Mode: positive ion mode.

{"id": "F1", "precursor": 336.2012, "charge": "1+", "MZ": [57.034, 68.050, 70.066, 79.055, 81.070, 83.050, 85.029, 89.039, 93.070, 95.049, 97.029, 105.070, 117.034, 121.101, 135.044, 137.023, 139.112, 140.115, 145.028, 147.043, 163.039, 214.101], "rel_int": [81, 4, 3, 6, 4, 2, 7, 4, 8, 3, 3, 3, 4, 47, 8, 2, 100, 4, 5, 2, 41, 2], "annotation": ["C3H5O+", "", "", "C6H7+", "C6H9+", "", "C4H5O2+", "", "C7H9+", "", "", "", "C8H5O+", "C9H13+", "C8H7O2+", "", "C9H15O+", "", "C9H5O2+", "", "C9H7O3+", ""]}
ID: C15H30NO7+; most likely C15H26O7 as [M+NH4]+. No structure assigned. (p = 0.98). Energy setting: 27.5.

{"id": "F2", "precursor": 339.1070, "charge": "1+", "MZ": [91.055, 119.049, 147.044], "rel_int": [11, 25, 100], "annotation": ["C7H7+", "C8H7O+", "C9H7O2+"]}
ID: The ion is C16H19O8+. (p = 1.00). Energy setting: 27.5.

{"id": "F3", "precursor": 339.1799, "charge": "1+", "MZ": [57.034, 69.034, 71.013, 81.071, 85.029, 91.055, 95.086, 97.029, 105.070, 109.102, 115.039, 119.049, 119.086, 123.117, 147.044, 147.117, 151.075, 189.127, 207.138, 279.159, 321.169, 339.180], "rel_int": [12, 48, 14, 11, 56, 12, 8, 37, 19, 13, 43, 13, 19, 33, 49, 21, 9, 15, 40, 8, 20, 100], "annotation": ["C3H5O+", "C4H5O+", "C3H3O2+", "C6H9+", "C4H5O2+", "C7H7+", "C7H11+", "C5H5O2+", "C8H9+", "C8H13+", "C5H7O3+", "C8H7O+", "C9H11+", "C9H15+", "C9H7O2+", "C11H15+", "C9H11O2+", "C13H17O+", "C13H19O2+", "C16H23O4+", "C18H25O5+", "C18H27O6+ precursor"]}
ID: The ion is C18H27O6+. (p = 0.93). Energy setting: 27.5.

{"id": "F4", "precursor": 337.0915, "charge": "1+", "MZ": [79.055, 89.039, 95.050, 107.049, 117.034, 135.044, 145.028, 163.039, 164.042, 337.091], "rel_int": [2, 10, 5, 3, 11, 24, 13, 100, 2, 5], "annotation": ["", "C7H5+", "C6H7O+", "", "C8H5O+", "C8H7O2+", "C9H5O2+", "C9H7O3+", "", "C16H17O8+ precursor"]}
ID: C16H17O8+; most likely C16H16O8 as [M+H]+. No structure assigned. (p = 0.81). Energy setting: 27.5.
Ranked candidates for C16H16O8 [M+H]+: Dactylifric acid, O=C(C=Cc1ccc(O)c(O)c1)OC1C=C(C(=O)O)CC(O)C1O (14%) | 3-Caffeoylquinic acid lactone, O=C(C=Cc1ccc(O)c(O)c1)OC1CC2(O)CC(OC2=O)C1O (9%) | 4-o-caffeoylshikimic acid, O=C(C=Cc1ccc(O)c(O)c1)OC1C(O)C=C(C(=O)O)CC1O (7%) | O=C(C=Cc1ccc(O)c(O)c1)OC12CC(O)C(O)C(C1)OC2=O (5%) | none of these (65%)

{"id": "F5", "precursor": 343.1533, "charge": "1+", "MZ": [131.049, 137.060, 146.036, 149.060, 161.060, 163.075, 175.075, 191.034, 219.101, 233.096, 237.090, 265.086, 265.121, 267.102, 282.089, 284.104, 293.117, 297.112, 299.127, 311.127, 325.143, 343.153], "rel_int": [21, 45, 18, 16, 100, 39, 67, 18, 36, 20, 17, 41, 17, 15, 18, 19, 40, 72, 34, 45, 42, 82], "annotation": ["C9H7O+", "C8H9O2+", "C9H6O2+•", "C9H9O2+", "C10H9O2+", "C10H11O2+", "C11H11O2+", "C10H7O4+", "C13H15O3+", "C17H13O+", "C16H13O2+", "C17H13O3+", "C18H17O2+", "C17H15O3+", "C17H14O4+•", "C17H16O4+•", "C19H17O3+", "C18H17O4+", "C18H19O4+", "C19H19O4+", "C20H21O4+", "C20H23O5+ precursor"]}
ID: The ion is C20H23O5+. (p = 1.00). Energy setting: 27.5.

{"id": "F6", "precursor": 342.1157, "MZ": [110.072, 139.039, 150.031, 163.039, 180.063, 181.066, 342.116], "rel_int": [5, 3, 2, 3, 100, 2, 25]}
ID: Unassigned. Energy setting: 27.5.

{"id": "F7", "precursor": 331.1536, "charge": "1+", "MZ": [91.055, 98.985, 119.049, 129.070, 137.060, 149.060, 151.075, 157.065, 161.060, 163.075, 165.070, 167.085, 189.091, 195.080, 221.060, 221.095, 227.106, 253.086, 253.123, 255.101, 285.112, 287.127], "rel_int": [30, 41, 18, 12, 85, 15, 100, 13, 16, 22, 13, 17, 38, 29, 12, 14, 28, 16, 18, 35, 21, 44], "annotation": ["C7H7+", "", "C8H7O+", "C10H9+", "C8H9O2+", "C9H9O2+", "C9H11O2+", "C11H9O+", "C10H9O2+", "C10H11O2+", "C13H9+", "C13H11+", "C12H13O2+", "C14H11O+", "", "C16H13O+", "C15H15O2+", "C16H13O3+", "C17H17O2+", "C16H15O3+", "C17H17O4+", "C17H19O4+"]}
ID: The ion is C19H23O5+. (p = 1.00). Energy setting: 27.5.

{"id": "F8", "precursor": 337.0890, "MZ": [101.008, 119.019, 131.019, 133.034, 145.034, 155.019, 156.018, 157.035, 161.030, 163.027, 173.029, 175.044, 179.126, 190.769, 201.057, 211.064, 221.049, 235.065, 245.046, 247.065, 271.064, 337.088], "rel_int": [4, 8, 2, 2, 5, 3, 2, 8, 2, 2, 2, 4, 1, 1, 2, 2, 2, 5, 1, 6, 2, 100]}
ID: No annotation. Energy setting: 27.5.

{"id": "F9", "precursor": 337.2368, "charge": "1+", "MZ": [55.055, 67.055, 69.071, 79.055, 81.070, 83.086, 93.070, 95.086, 97.102, 107.086, 109.065, 123.080, 125.096, 135.080, 151.075, 165.091, 165.127, 177.127, 189.112, 291.231, 319.226, 337.237], "rel_int": [42, 15, 9, 13, 15, 21, 8, 10, 37, 18, 13, 11, 33, 21, 12, 13, 16, 9, 17, 8, 95, 100], "annotation": ["C4H7+", "C5H7+", "C5H9+", "C6H7+", "C6H9+", "C6H11+", "C7H9+", "C7H11+", "C7H13+", "C8H11+", "C7H9O+", "C8H11O+", "C8H13O+", "C9H11O+", "C9H11O2+", "C10H13O2+", "C11H17O+", "C12H17O+", "C9H17O4+", "C19H31O2+", "C20H31O3+", "C20H33O4+ precursor"]}
ID: The ion is C20H33O4+. (p = 1.00). Energy setting: 27.5.

{"id": "F10", "precursor": 341.0864, "charge": "1+", "MZ": [85.029, 123.044, 133.028, 151.039, 163.039, 179.034], "rel_int": [2, 11, 9, 4, 2, 100], "annotation": ["C4H5O2+", "C7H7O2+", "C8H5O2+", "C8H7O3+", "", "C9H7O4+"]}
ID: [M+H]+, C15H16O9, O=c1ccc2cc(OC3OC(CO)C(O)C(O)C3O)c(O)cc2o1, Esculin [level 2] Could also be Cichoriin (O=c1ccc2cc(O)c(OC3OC(CO)C(O)C(O)C3O)cc2o1). Energy setting: 27.5.

{"id": "F11", "precursor": 337.1431, "charge": "1+", "MZ": [91.055, 105.070, 115.054, 117.070, 128.062, 129.070, 131.049, 137.060, 143.049, 147.080, 157.065, 160.052, 161.060, 174.068, 175.075, 189.091, 213.091, 245.096, 273.091, 277.122, 305.117, 337.143], "rel_int": [17, 6, 15, 7, 9, 24, 8, 11, 9, 10, 15, 11, 91, 13, 100, 57, 8, 8, 7, 14, 15, 72], "annotation": ["C7H7+", "C8H9+", "C9H7+", "C9H9+", "", "C10H9+", "C9H7O+", "C8H9O2+", "C10H7O+", "C10H11O+", "C11H9O+", "C10H8O2+•", "C10H9O2+", "C11H10O2+•", "C11H11O2+", "C12H13O2+", "C14H13O2+", "C18H13O+", "C19H13O2+", "C19H17O2+", "C20H17O3+", "C21H21O4+ precursor"]}
ID: The ion is C21H21O4+. (p = 0.99). Energy setting: 27.5.
Ranked candidates for C21H22O5 [M+H-H2O]+: COc1ccc(C2COc3c(ccc4c3C=CC(C)(C)O4)C2)c(O)c1O (9%) | CC=Cc1cc(OC)c2c(c1)C(C)C(c1cc(OC)c3c(c1)OCO3)O2 (8%) | none of these (83%)

{"id": "F12", "precursor": 335.0391, "charge": "1+", "MZ": [68.998, 125.023, 137.023, 139.039, 153.018, 163.039, 165.018, 169.013, 181.013, 187.039, 205.049, 215.033, 217.050, 219.028, 233.044, 245.045, 261.039, 289.034, 291.050, 317.029, 317.113, 335.039], "rel_int": [3, 3, 2, 2, 18, 2, 2, 12, 4, 2, 4, 4, 2, 2, 7, 3, 11, 17, 5, 7, 6, 100], "annotation": ["C3HO2+", "C6H5O3+", "C7H5O3+", "C7H7O3+", "C7H5O4+", "C9H7O3+", "C8H5O4+", "C7H5O5+", "C8H5O5+", "C11H7O3+", "", "C12H7O4+", "C12H9O4+", "C11H7O5+", "C12H9O5+", "C13H9O5+", "C13H9O6+", "C14H9O7+", "", "C15H9O8+", "", "C15H11O9+ precursor"]}
ID: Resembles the [M+H]+ spectrum of Gossypetin (O=c1c(O)c(-c2ccc(O)c(O)c2)oc2c(O)c(O)cc(O)c12, m/z 319.0448); the precursor differs by +O. (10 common, 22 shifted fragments) Likely C15H10O9, observed as [M+H]+. Likely change: an extra oxygen (hydroxylated or oxidized form). The link is tentative. Energy setting: 27.5.

{"id": "F13", "precursor": 334.2736, "charge": "1+", "MZ": [67.055, 69.071, 71.086, 72.045, 79.055, 81.071, 91.055, 93.070, 95.050, 95.086, 105.070, 107.086, 109.065, 109.101, 114.091, 133.101, 165.127, 182.154, 212.164, 236.201, 289.216, 334.274], "rel_int": [30, 11, 10, 75, 17, 31, 11, 24, 18, 32, 11, 18, 21, 11, 20, 10, 100, 12, 10, 37, 10, 46], "annotation": ["C5H7+", "C5H9+", "C5H11+", "C3H6NO+", "C6H7+", "C6H9+", "C7H7+", "C7H9+", "C6H7O+", "C7H11+", "C8H9+", "C8H11+", "C7H9O+", "C8H13+", "C6H12NO+", "C10H13+", "C11H17O+", "C11H20NO+", "C12H22NO2+", "C15H26NO+", "C19H29O2+", "C21H36NO2+ precursor"]}
ID: The ion is C21H36NO2+. (p = 0.97). Energy setting: 27.5.

{"id": "F14", "precursor": 339.1070, "charge": "1+", "MZ": [91.055, 119.049, 147.044], "rel_int": [8, 19, 100], "annotation": ["C7H7+", "C8H7O+", "C9H7O2+"]}
ID: The ion is C16H19O8+. (p = 1.00). Energy setting: 27.5.

{"id": "F15", "precursor": 339.0707, "charge": "1+", "MZ": [68.998, 123.044, 139.039, 140.047, 147.044, 151.039, 155.034, 163.039, 168.042, 177.054, 179.034, 181.050, 203.034, 205.050, 215.034, 233.044, 247.060, 251.055, 275.054, 295.044, 321.060, 339.069], "rel_int": [14, 24, 100, 13, 22, 15, 80, 29, 15, 49, 16, 10, 68, 25, 11, 22, 16, 12, 12, 17, 54, 29], "annotation": ["C3HO2+", "C7H7O2+", "C7H7O3+", "C7H8O3+•", "C9H7O2+", "C8H7O3+", "C7H7O4+", "C9H7O3+", "C8H8O4+•", "C10H9O3+", "C9H7O4+", "C9H9O4+", "C11H7O4+", "C11H9O4+", "C12H7O4+", "C12H9O5+", "C13H11O5+", "C12H11O6+", "C14H11O6+", "C13H11O8+", "C15H13O8+", "C15H15O9+ precursor"]}
ID: C15H15O9+; most likely C15H14O9 as [M+H]+. No structure assigned. (p = 0.95). Energy setting: 27.5.

{"id": "F16", "precursor": 337.0914, "charge": "1+", "MZ": [70.019, 89.039, 95.050, 107.049, 117.034, 135.044, 145.028, 163.039, 164.043], "rel_int": [3, 7, 4, 2, 10, 18, 12, 100, 3], "annotation": ["", "C7H5+", "C6H7O+", "", "C8H5O+", "C8H7O2+", "C9H5O2+", "C9H7O3+", ""]}
ID: C16H17O8+; most likely C16H16O8 as [M+H]+. No structure assigned. (p = 0.81). Energy setting: 27.5.
Ranked candidates for C16H16O8 [M+H]+: Dactylifric acid, O=C(C=Cc1ccc(O)c(O)c1)OC1C=C(C(=O)O)CC(O)C1O (14%) | 3-Caffeoylquinic acid lactone, O=C(C=Cc1ccc(O)c(O)c1)OC1CC2(O)CC(OC2=O)C1O (9%) | 4-o-caffeoylshikimic acid, O=C(C=Cc1ccc(O)c(O)c1)OC1C(O)C=C(C(=O)O)CC1O (7%) | O=C(C=Cc1ccc(O)c(O)c1)OC12CC(O)C(O)C(C1)OC2=O (5%) | none of these (65%)

{"id": "F17", "precursor": 331.1536, "charge": "1+", "MZ": [91.055, 98.985, 119.049, 129.070, 137.060, 149.060, 151.075, 157.065, 161.060, 163.075, 165.070, 167.085, 189.091, 195.080, 223.075, 227.106, 253.086, 253.122, 255.101, 285.112, 287.128, 313.143], "rel_int": [29, 43, 18, 18, 84, 13, 100, 13, 16, 21, 13, 18, 34, 26, 13, 28, 15, 17, 32, 22, 44, 14], "annotation": ["C7H7+", "", "C8H7O+", "C10H9+", "C8H9O2+", "C9H9O2+", "C9H11O2+", "C11H9O+", "C10H9O2+", "C10H11O2+", "C13H9+", "C13H11+", "C12H13O2+", "C14H11O+", "", "C15H15O2+", "C16H13O3+", "C17H17O2+", "C16H15O3+", "C17H17O4+", "C17H19O4+", "C19H21O4+"]}
ID: The ion is C19H23O5+. (p = 1.00). Energy setting: 27.5.

{"id": "F18", "precursor": 337.2368, "charge": "1+", "MZ": [55.055, 67.055, 71.086, 79.055, 81.070, 93.070, 95.086, 107.086, 109.065, 111.044, 123.081, 125.060, 135.080, 151.075, 152.083, 165.091, 193.123, 219.138, 221.153, 291.232, 319.227, 337.237], "rel_int": [4, 3, 2, 3, 3, 3, 4, 3, 2, 4, 7, 2, 2, 11, 5, 15, 2, 4, 4, 6, 48, 100], "annotation": ["C4H7+", "C5H7+", "C5H11+", "C6H7+", "C6H9+", "C7H9+", "C7H11+", "C8H11+", "C7H9O+", "C6H7O2+", "C8H11O+", "C7H9O2+", "C9H11O+", "C9H11O2+", "C9H12O2+•", "C10H13O2+", "C12H17O2+", "C14H19O2+", "C14H21O2+", "C19H31O2+", "C20H31O3+", "C20H33O4+ precursor"]}
ID: The ion is C20H33O4+. (p = 1.00). Energy setting: 27.5.

{"id": "F19", "precursor": 341.0865, "charge": "1+", "MZ": [85.029, 123.044, 133.028, 135.044, 151.039, 163.039, 179.034], "rel_int": [2, 12, 9, 3, 4, 3, 100], "annotation": ["C4H5O2+", "C7H7O2+", "C8H5O2+", "C8H7O2+", "C8H7O3+", "", "C9H7O4+"]}
ID: Esculin, C15H16O9, [M+H]+, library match (level 2). SMILES O=c1ccc2cc(OC3OC(CO)C(O)C(O)C3O)c(O)cc2o1 The isomer Cichoriin (O=c1ccc2cc(O)c(OC3OC(CO)C(O)C(O)C3O)cc2o1) fits about as well. Energy setting: 27.5.

{"id": "F20", "precursor": 341.1380, "charge": "1+", "MZ": [122.036, 129.070, 137.060, 151.075, 174.068, 175.075, 187.075, 189.091, 203.086, 217.086, 219.081, 231.081, 247.075, 248.083, 263.106, 271.096, 279.101, 291.101, 296.104, 311.128, 323.128, 341.138], "rel_int": [8, 7, 100, 8, 9, 8, 33, 13, 10, 22, 12, 15, 9, 15, 16, 8, 13, 35, 9, 15, 36, 27], "annotation": ["", "C10H9+", "C8H9O2+", "C9H11O2+", "", "C11H11O2+", "C12H11O2+", "C12H13O2+", "C16H11+", "C13H13O3+", "C16H11O+", "C17H11O+", "C17H11O2+", "C17H12O2+•", "C18H15O2+", "C16H15O4+", "C18H15O3+", "C19H15O3+", "", "C19H19O4+", "C20H19O4+", "C20H21O5+ precursor"]}
ID: The ion is C20H21O5+. (p = 1.00). Energy setting: 27.5.

{"id": "F21", "precursor": 341.1340, "charge": "1+", "MZ": [69.034, 71.050, 81.034, 91.058, 99.045, 106.065, 121.029, 123.044, 133.076, 149.023, 161.071, 163.039, 163.087, 173.071, 179.034, 189.066, 191.081, 207.076, 295.129, 305.113, 323.123, 341.134], "rel_int": [11, 4, 16, 6, 5, 3, 4, 6, 8, 8, 42, 4, 4, 7, 36, 20, 24, 45, 6, 13, 100, 3], "annotation": ["C4H5O+", "C4H7O+", "C5H5O+", "", "C5H7O2+", "", "C7H5O2+", "C7H7O2+", "C8H9N2+", "C8H5O3+", "C9H9N2O+", "C9H7O3+", "C9H11N2O+", "C10H9N2O+", "C9H7O4+", "C10H9N2O2+", "C10H11N2O2+", "C10H11N2O3+", "C14H19N2O5+", "C15H17N2O5+", "C15H19N2O6+", "C15H21N2O7+ precursor"]}
ID: C15H21N2O7+; most likely C15H20N2O7 as [M+H]+. No structure assigned. (p = 0.98). Energy setting: 27.5.

{"id": "F22", "precursor": 334.1491, "charge": "1+", "MZ": [61.029, 69.034, 81.034, 85.029, 91.054, 97.028, 98.985, 109.029, 119.049, 127.039, 137.060, 145.050, 155.070, 165.053, 180.086, 196.773, 215.035, 317.115], "rel_int": [3, 5, 3, 30, 11, 5, 3, 4, 8, 6, 100, 8, 6, 2, 2, 2, 2, 2], "annotation": ["", "C4H5O+", "", "C4H5O2+", "C7H7+", "C5H5O2+", "", "C6H5O2+", "C8H7O+", "C6H7O3+", "C8H9O2+", "C6H9O4+", "C8H11O3+", "", "", "", "", ""]}
ID: C14H24NO8+; most likely C14H20O8 as [M+NH4]+. No structure assigned. (p = 0.99). Energy setting: 27.5.
Ranked candidates for C14H20O8 [M+NH4]+: 2-Hydroxy-4-(2-hydroxyethyl)phenyl-beta-D-glucopyranoside, OCCc1ccc(OC2OC(CO)C(O)C(O)C2O)c(O)c1 (20%) | Cimidahurinine, OCCc1ccc(O)c(OC2OC(CO)C(O)C(O)C2O)c1 (9%) | none of these (71%)

{"id": "F23", "precursor": 335.1234, "charge": "1+", "MZ": [67.055, 69.071, 81.071, 94.066, 97.065, 122.060, 138.055, 140.070, 150.055, 166.050, 174.128, 176.034, 200.107, 202.123, 218.118, 228.102, 246.113, 287.102, 289.117, 299.102, 317.113, 335.124], "rel_int": [7, 100, 8, 5, 18, 9, 5, 10, 74, 34, 6, 8, 7, 9, 31, 15, 25, 7, 11, 6, 25, 19], "annotation": ["C5H7+", "C5H9+", "C6H9+", "C6H8N+", "C6H9O+", "C7H8NO+", "C7H8NO2+", "C7H10NO2+", "C8H8NO2+", "C8H8NO3+", "C12H16N+", "C9H6NO3+", "C13H14NO+", "C13H16NO+", "C13H16NO2+", "C14H14NO2+", "C14H16NO3+", "C15H15N2O4+", "C15H17N2O4+", "C16H15N2O4+", "C16H17N2O5+", "C16H19N2O6+ precursor"]}
ID: The ion is C16H19N2O6+. (p = 0.95). Energy setting: 27.5.

{"id": "F24", "precursor": 341.1380, "charge": "1+", "MZ": [122.036, 129.070, 137.060, 151.075, 174.068, 175.075, 187.075, 189.091, 203.086, 217.086, 219.081, 231.081, 247.075, 248.083, 263.106, 271.096, 279.101, 291.101, 296.104, 311.128, 323.128, 341.138], "rel_int": [8, 7, 100, 8, 9, 8, 33, 13, 10, 22, 12, 15, 9, 15, 16, 8, 13, 35, 9, 15, 36, 27], "annotation": ["", "C10H9+", "C8H9O2+", "C9H11O2+", "", "C11H11O2+", "C12H11O2+", "C12H13O2+", "C16H11+", "C13H13O3+", "C16H11O+", "C17H11O+", "C17H11O2+", "C17H12O2+•", "C18H15O2+", "C16H15O4+", "C18H15O3+", "C19H15O3+", "", "C19H19O4+", "C20H19O4+", "C20H21O5+ precursor"]}
ID: The ion is C20H21O5+. (p = 1.00). Energy setting: 27.5.

{"id": "F25", "precursor": 329.1228, "charge": "1+", "MZ": [79.055, 85.029, 98.985, 103.054, 107.049, 108.053, 116.995, 131.049, 137.060, 149.060, 174.992, 176.989], "rel_int": [23, 3, 92, 4, 100, 2, 3, 18, 2, 30, 8, 3], "annotation": ["C6H7+", "", "", "", "C7H7O+", "", "", "C9H7O+", "", "C9H9O2+", "", ""]}
ID: C15H21O8+; most likely C15H20O8 as [M+H]+. No structure assigned. (p = 0.99). Energy setting: 27.5.
Ranked candidates for C15H20O8 [M+H]+: O=C(O)CC(OC1OC(CO)C(O)C(O)C1O)c1ccccc1 (in silico) (11%) | Dihydromelilotoside, O=C(O)CCc1ccccc1OC1OC(CO)C(O)C(O)C1O (4%) | none of these (85%)

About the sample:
Species named by the depositors: Kadsura longipedunculata
Instrument: Q Exactive
Dataset: Reference metabolome of Kadsura longipedunculata, several tissues, redundant spectra removed
